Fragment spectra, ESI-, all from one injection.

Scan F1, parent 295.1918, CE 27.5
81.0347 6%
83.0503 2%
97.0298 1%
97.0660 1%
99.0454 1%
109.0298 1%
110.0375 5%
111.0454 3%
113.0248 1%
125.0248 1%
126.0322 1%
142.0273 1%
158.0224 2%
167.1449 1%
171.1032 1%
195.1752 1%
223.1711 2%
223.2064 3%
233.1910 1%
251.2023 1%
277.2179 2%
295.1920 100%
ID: Fragments: 111.0454 C6H7O2-, 81.0347 C5H5O-. Likely formula C17H28O4 ([M-H]-, ion C17H27O4-). Confidence 0.93.

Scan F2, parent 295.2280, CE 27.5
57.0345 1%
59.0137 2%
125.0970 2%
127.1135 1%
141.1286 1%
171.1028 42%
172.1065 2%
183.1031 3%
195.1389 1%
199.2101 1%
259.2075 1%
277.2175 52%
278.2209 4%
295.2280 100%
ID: Neutral losses: H2O (water) to 277.2175. Diagnostic: 59.0137 acetate or sugar cross-ring ion. C18H32O3, seen as [M-H]-: FA 18:2;O. Compound class: fatty acid. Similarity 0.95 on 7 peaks.

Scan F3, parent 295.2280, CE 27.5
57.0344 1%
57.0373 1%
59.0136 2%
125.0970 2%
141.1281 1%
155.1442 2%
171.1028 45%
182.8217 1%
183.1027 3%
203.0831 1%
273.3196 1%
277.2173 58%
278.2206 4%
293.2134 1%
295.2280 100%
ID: Fragments: 277.2173 C18H29O2-, 171.1028 C9H15O3-. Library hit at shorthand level: FA 18:2;O | C18H32O3 | [M-H]-. The places of the oxygens and of any double bond are not determined. Belongs to fatty acid. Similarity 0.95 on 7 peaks.

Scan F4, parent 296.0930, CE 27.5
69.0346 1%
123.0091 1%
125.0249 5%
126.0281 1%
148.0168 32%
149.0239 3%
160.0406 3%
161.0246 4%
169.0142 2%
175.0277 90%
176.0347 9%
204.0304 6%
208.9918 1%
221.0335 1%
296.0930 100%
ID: Main product ions: 204.0304 C10H6NO4-, 176.0347 C9H6NO3-, 125.0249 C6H5O3-. Likely formula C17H15NO4 ([M-H]-, ion C17H14NO4-). Confidence 0.94.

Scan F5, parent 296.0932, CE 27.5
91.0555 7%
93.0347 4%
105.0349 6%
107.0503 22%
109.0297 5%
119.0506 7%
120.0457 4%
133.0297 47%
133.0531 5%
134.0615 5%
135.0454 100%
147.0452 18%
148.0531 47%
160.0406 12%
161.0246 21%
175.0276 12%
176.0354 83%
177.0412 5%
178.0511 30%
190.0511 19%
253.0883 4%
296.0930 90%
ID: Fragment formulas: 178.0511 C9H8NO3-, 176.0354 C9H6NO3-, 161.0246 C9H5O3-, 135.0454 C8H7O2-, 133.0297 C8H5O2-, 107.0503 C7H7O-. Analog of n-trans-caffeoyltyramine (O=C(C=Cc1ccc(O)c(O)c1)NCCc1ccc(O)cc1); mass difference -2.0157, -H2. Ion C17H14NO4-, neutral C17H15NO4. Treat the relationship as a lead only. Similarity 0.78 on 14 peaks.

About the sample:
Species named by the depositors: Persicaria chinensis
MS platform: Q Exactive
Dataset: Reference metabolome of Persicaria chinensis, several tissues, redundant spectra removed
